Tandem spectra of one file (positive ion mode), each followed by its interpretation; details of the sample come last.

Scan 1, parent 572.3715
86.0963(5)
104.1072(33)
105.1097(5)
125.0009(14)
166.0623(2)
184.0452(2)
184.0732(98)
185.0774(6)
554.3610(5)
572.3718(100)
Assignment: [M+H]+ of LPC 22:4, C30H54NO7P (rule-based lipid annotation). Observed at 495 s.
Annotated peaks: m/z 572.3718 C30H55NO7P+ precursor | m/z 554.3610 C30H53NO6P+ (loss of H2O) | m/z 184.0732 C5H15NO4P+ | m/z 104.1072 C5H14NO+ | m/z 86.0963 C5H12N+

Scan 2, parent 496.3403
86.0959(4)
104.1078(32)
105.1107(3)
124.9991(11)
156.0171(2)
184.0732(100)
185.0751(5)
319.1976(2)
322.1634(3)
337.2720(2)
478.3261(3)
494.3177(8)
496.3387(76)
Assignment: Lipid: LPC 16:0 (C24H50NO7P, [M+H]+). The spectrum gives chain length, not branching or attachment site. Observed at 495 s.
Annotated peaks: m/z 496.3387 C24H51NO7P+ precursor | m/z 184.0732 C5H15NO4P+ | m/z 124.9991 C2H6O4P+ | m/z 104.1078 C5H14NO+ | m/z 86.0959 C5H12N+

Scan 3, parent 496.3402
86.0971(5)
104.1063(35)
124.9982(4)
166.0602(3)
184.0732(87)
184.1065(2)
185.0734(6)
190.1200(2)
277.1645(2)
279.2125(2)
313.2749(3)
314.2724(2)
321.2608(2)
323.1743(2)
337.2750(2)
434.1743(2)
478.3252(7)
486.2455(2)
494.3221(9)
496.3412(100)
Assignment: Level 3: LPC 16:0 | C24H50NO7P | [M+H]+. Branching and the place of the chain on the backbone are not determined. Observed at 496 s.
Annotated peaks: m/z 496.3412 C24H51NO7P+ precursor | m/z 184.0732 C5H15NO4P+ | m/z 104.1063 C5H14NO+ | m/z 86.0971 C5H12N+

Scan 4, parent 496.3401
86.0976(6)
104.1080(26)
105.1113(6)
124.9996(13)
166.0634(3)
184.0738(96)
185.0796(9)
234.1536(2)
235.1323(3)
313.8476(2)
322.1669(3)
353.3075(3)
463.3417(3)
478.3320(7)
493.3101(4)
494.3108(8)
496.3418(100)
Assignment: Fragments are those of a lysophosphatidylcholine. Mass fits LPC 16:0, C24H50NO7P, as [M+H]+. The spectrum gives chain length, not branching or attachment site. Observed at 497 s.
Annotated peaks: m/z 496.3418 C24H51NO7P+ precursor | m/z 184.0738 C5H15NO4P+ | m/z 124.9996 C2H6O4P+ | m/z 104.1080 C5H14NO+

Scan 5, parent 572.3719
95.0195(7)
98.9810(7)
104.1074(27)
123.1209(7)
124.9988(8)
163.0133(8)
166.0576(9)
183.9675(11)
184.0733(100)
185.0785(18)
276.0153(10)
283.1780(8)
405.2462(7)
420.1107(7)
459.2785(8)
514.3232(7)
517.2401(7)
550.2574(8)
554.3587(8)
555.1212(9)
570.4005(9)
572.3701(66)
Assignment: Lipid: LPC 22:4 (C30H54NO7P, [M+H]+). Observed at 498 s.
Annotated peaks: m/z 572.3701 C30H55NO7P+ precursor | m/z 554.3587 C30H53NO6P+ (loss of H2O) | m/z 184.0733 C5H15NO4P+ | m/z 104.1074 C5H14NO+

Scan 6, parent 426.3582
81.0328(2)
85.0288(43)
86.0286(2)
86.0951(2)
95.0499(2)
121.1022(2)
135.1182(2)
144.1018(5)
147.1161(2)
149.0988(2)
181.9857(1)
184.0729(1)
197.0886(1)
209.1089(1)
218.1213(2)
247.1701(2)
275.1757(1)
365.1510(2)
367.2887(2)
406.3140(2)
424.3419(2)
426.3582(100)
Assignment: Composition C25H48NO4+; not identified further. Observed at 504 s.
Annotated peaks: m/z 426.3582 C25H48NO4+ precursor | m/z 147.1161 C11H15+ | m/z 144.1018 C7H14NO2+ | m/z 85.0288 C4H5O2+ | m/z 81.0328 C5H5O+

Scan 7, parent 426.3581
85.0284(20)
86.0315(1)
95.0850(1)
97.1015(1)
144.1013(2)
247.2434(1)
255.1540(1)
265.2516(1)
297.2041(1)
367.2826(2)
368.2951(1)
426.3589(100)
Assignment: C25H47NO4, seen as [M+H]+: CAR 18:1. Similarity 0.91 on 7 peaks. Observed at 506 s.
Annotated peaks: m/z 426.3589 C25H48NO4+ precursor | m/z 265.2516 C18H33O+ | m/z 144.1013 C7H14NO2+ | m/z 95.0850 C7H11+ | m/z 85.0284 C4H5O2+

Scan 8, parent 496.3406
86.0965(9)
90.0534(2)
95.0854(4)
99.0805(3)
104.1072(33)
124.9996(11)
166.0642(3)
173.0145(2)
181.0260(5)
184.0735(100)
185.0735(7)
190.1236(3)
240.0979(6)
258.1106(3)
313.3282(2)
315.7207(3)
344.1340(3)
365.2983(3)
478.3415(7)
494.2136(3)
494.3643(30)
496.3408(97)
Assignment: Level 3: LPC 16:0 | C24H50NO7P | [M+H]+. Observed at 507 s.
Annotated peaks: m/z 496.3408 C24H51NO7P+ precursor | m/z 184.0735 C5H15NO4P+ | m/z 181.0260 C5H10O5P+ | m/z 124.9996 C2H6O4P+ | m/z 104.1072 C5H14NO+ | m/z 86.0965 C5H12N+

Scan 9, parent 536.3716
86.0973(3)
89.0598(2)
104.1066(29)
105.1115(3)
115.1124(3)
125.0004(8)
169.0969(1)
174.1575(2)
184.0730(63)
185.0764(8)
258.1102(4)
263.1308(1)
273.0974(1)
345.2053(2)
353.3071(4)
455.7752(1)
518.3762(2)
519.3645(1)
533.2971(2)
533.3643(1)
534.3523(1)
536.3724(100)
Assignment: Fragments are those of a lysophosphatidylcholine. Mass fits LPC 19:1, C27H54NO7P, as [M+H]+. The chain is known only by its carbons and double bonds. Observed at 509 s.
Annotated peaks: m/z 536.3724 C27H55NO7P+ precursor | m/z 258.1102 C8H21NO6P+ | m/z 184.0730 C5H15NO4P+ | m/z 125.0004 C2H6O4P+ | m/z 115.1124 C7H15O+ | m/z 104.1066 C5H14NO+

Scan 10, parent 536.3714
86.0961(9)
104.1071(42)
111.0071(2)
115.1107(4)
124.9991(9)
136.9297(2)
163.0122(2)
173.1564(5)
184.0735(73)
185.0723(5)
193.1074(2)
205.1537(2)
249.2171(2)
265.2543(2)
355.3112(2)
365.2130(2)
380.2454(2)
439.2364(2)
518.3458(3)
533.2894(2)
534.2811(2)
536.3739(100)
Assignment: lysophosphatidylcholine; LPC 19:1; C27H54NO7P; [M+H]+. Observed at 510 s.
Annotated peaks: m/z 536.3739 C27H55NO7P+ precursor | m/z 184.0735 C5H15NO4P+ | m/z 124.9991 C2H6O4P+ | m/z 104.1071 C5H14NO+ | m/z 86.0961 C5H12N+

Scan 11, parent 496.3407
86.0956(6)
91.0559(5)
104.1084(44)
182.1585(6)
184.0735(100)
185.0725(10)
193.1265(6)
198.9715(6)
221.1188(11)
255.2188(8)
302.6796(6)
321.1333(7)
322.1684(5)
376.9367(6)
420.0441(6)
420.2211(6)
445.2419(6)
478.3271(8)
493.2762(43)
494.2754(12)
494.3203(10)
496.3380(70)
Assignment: LPC 16:0, C24H50NO7P, [M+H]+; lysophosphatidylcholine by its class-specific fragments. Observed at 528 s.
Annotated peaks: m/z 496.3380 C24H51NO7P+ precursor | m/z 184.0735 C5H15NO4P+ | m/z 86.0956 C5H12N+

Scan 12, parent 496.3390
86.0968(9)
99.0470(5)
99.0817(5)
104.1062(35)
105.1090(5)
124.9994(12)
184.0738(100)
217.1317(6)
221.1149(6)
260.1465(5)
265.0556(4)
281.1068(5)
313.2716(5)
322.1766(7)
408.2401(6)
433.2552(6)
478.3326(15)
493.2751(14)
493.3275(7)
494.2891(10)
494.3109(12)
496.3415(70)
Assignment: [M+H]+ of LPC 16:0, C24H50NO7P (rule-based lipid annotation). The spectrum gives chain length, not branching or attachment site. Observed at 529 s.
Annotated peaks: m/z 496.3415 C24H51NO7P+ precursor | m/z 184.0738 C5H15NO4P+ | m/z 124.9994 C2H6O4P+ | m/z 104.1062 C5H14NO+ | m/z 86.0968 C5H12N+

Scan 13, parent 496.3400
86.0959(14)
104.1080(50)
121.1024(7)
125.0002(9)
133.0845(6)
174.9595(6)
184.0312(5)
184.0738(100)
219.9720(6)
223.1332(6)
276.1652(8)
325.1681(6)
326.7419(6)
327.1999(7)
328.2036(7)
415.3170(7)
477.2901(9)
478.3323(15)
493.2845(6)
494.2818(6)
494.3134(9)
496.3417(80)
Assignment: LPC 16:0, C24H50NO7P, [M+H]+; lysophosphatidylcholine by its class-specific fragments. The spectrum gives chain length, not branching or attachment site. Observed at 530 s.
Annotated peaks: m/z 496.3417 C24H51NO7P+ precursor | m/z 223.1332 C13H19O3+ | m/z 184.0738 C5H15NO4P+ | m/z 125.0002 C2H6O4P+ | m/z 104.1080 C5H14NO+ | m/z 86.0959 C5H12N+

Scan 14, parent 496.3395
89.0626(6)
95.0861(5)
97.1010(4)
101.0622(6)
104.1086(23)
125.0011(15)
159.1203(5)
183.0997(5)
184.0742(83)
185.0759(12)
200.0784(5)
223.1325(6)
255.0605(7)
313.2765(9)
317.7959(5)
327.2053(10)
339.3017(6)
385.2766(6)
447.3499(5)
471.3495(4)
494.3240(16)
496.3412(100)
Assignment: Composition C24H51NO7P+; not identified further. Observed at 531 s.
Annotated peaks: m/z 496.3412 C24H51NO7P+ precursor | m/z 313.2765 C22H35N+• | m/z 223.1325 C13H19O3+ | m/z 184.0742 C5H15NO4P+ | m/z 97.1010 C7H13+ | m/z 95.0861 C7H11+

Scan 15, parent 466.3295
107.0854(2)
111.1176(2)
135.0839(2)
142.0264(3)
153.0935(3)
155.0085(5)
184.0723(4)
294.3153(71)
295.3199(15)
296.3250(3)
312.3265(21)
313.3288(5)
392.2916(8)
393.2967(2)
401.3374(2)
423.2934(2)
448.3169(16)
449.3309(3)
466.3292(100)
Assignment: Ion C23H49NO6P+, likely [M+H]+ of C23H48NO6P; structure open. Class: Glycerophospholipids. Observed at 534 s.
Ranked candidates for C23H48NO6P [M+H]+: CCCCCCCCC=CCCCCCCCCNCCOP(=O)(O)OCC(O)CO (in silico), p=0.09 | not listed, p=0.91
Annotated peaks: m/z 466.3292 C23H49NO6P+ precursor | m/z 392.2916 C20H43NO4P+ (loss of C3H6O2) | m/z 312.3265 C20H42NO+ | m/z 294.3153 C20H40N+

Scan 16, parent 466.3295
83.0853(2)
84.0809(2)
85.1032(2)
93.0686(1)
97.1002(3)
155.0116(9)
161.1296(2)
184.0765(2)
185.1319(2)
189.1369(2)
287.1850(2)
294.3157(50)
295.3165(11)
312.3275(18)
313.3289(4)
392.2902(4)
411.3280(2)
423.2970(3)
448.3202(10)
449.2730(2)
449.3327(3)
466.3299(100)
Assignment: Ion C23H49NO6P+, likely [M+H]+ of C23H48NO6P; structure open. Class: Glycerophospholipids. Observed at 535 s.
Ranked candidates for C23H48NO6P [M+H]+: CCCCCCCCC=CCCCCCCCCNCCOP(=O)(O)OCC(O)CO (in silico), p=0.09 | not listed, p=0.91
Annotated peaks: m/z 466.3299 C23H49NO6P+ precursor | m/z 448.3202 C23H47NO5P+ (loss of H2O) | m/z 294.3157 C20H40N+ | m/z 97.1002 C7H13+ | m/z 84.0809 C5H10N+

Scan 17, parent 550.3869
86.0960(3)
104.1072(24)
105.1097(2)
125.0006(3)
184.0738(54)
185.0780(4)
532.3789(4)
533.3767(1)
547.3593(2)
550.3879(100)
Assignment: LPC 20:1, C28H56NO7P, [M+H]+; lysophosphatidylcholine by its class-specific fragments. Observed at 536 s.
Annotated peaks: m/z 550.3879 C28H57NO7P+ precursor | m/z 184.0738 C5H15NO4P+ | m/z 125.0006 C2H6O4P+ | m/z 104.1072 C5H14NO+ | m/z 86.0960 C5H12N+

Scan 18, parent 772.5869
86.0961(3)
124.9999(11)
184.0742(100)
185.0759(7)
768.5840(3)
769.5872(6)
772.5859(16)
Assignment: Level 4: C43H83NO8P+. Observed at 538 s.
Annotated peaks: m/z 772.5859 C43H83NO8P+ precursor | m/z 184.0742 C5H15NO4P+ | m/z 124.9999 C2H6O4P+

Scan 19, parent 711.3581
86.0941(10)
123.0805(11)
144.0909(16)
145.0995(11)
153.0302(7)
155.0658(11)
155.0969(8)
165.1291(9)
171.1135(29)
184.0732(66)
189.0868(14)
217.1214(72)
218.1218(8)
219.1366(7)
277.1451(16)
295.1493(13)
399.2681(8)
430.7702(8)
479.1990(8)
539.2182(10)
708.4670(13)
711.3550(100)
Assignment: No annotation. Observed at 540 s.

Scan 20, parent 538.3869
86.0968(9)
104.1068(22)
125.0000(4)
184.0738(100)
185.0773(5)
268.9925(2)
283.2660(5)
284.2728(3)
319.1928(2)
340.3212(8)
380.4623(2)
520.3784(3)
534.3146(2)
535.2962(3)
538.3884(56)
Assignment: lysophosphatidylcholine; LPC 19:0; C27H56NO7P; [M+H]+. Branching and the place of the chain on the backbone are not determined. Observed at 541 s.
Annotated peaks: m/z 538.3884 C27H57NO7P+ precursor | m/z 340.3212 C21H42NO2+ | m/z 184.0738 C5H15NO4P+ | m/z 104.1068 C5H14NO+ | m/z 86.0968 C5H12N+

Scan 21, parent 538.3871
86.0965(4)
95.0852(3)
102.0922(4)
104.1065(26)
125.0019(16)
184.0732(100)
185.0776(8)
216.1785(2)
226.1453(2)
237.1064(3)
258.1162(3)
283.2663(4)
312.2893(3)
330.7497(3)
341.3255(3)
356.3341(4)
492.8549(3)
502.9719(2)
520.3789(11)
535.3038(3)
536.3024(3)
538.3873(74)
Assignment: Lipid: LPC 19:0 (C27H56NO7P, [M+H]+). The spectrum gives chain length, not branching or attachment site. Observed at 542 s.
Annotated peaks: m/z 538.3873 C27H57NO7P+ precursor | m/z 184.0732 C5H15NO4P+ | m/z 104.1065 C5H14NO+ | m/z 86.0965 C5H12N+

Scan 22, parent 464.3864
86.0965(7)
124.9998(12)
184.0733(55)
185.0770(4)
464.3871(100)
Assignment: Composition C25H55NO4P+; not identified further. Observed at 543 s.
Annotated peaks: m/z 464.3871 C25H55NO4P+ precursor | m/z 184.0733 C5H15NO4P+ | m/z 124.9998 C2H6O4P+ | m/z 86.0965 C5H12N+

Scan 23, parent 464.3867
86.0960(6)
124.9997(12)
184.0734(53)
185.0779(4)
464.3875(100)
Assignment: Composition C25H55NO4P+; not identified further. Observed at 544 s.
Annotated peaks: m/z 464.3875 C25H55NO4P+ precursor | m/z 184.0734 C5H15NO4P+ | m/z 124.9997 C2H6O4P+ | m/z 86.0960 C5H12N+

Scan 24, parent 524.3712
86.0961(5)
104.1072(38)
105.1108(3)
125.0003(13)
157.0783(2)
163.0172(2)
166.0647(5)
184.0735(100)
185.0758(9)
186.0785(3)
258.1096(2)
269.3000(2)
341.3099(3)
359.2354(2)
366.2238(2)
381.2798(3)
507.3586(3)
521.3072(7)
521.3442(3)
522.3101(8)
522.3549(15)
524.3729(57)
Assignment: Lipid: LPC 18:0 (C26H54NO7P, [M+H]+). Observed at 547 s.
Annotated peaks: m/z 524.3729 C26H55NO7P+ precursor | m/z 184.0735 C5H15NO4P+ | m/z 166.0647 C12H8N+ | m/z 125.0003 C2H6O4P+ | m/z 104.1072 C5H14NO+ | m/z 86.0961 C5H12N+

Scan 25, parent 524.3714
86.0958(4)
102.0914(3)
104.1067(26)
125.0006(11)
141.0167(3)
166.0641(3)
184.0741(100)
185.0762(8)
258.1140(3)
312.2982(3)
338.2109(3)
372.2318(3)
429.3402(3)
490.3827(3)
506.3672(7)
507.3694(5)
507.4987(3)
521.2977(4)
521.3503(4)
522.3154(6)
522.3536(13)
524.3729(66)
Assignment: Fragments are those of a lysophosphatidylcholine. Mass fits LPC 18:0, C26H54NO7P, as [M+H]+. The spectrum gives chain length, not branching or attachment site. Observed at 548 s.
Annotated peaks: m/z 524.3729 C26H55NO7P+ precursor | m/z 184.0741 C5H15NO4P+ | m/z 125.0006 C2H6O4P+ | m/z 104.1067 C5H14NO+ | m/z 86.0958 C5H12N+

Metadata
Source: Homo sapiens
Instrument: maXis 4G
Preparation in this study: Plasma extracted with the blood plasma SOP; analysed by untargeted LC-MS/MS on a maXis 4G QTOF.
Clinical group: healthy
Material: blood plasma
Title: Nobel twin study blood plasma
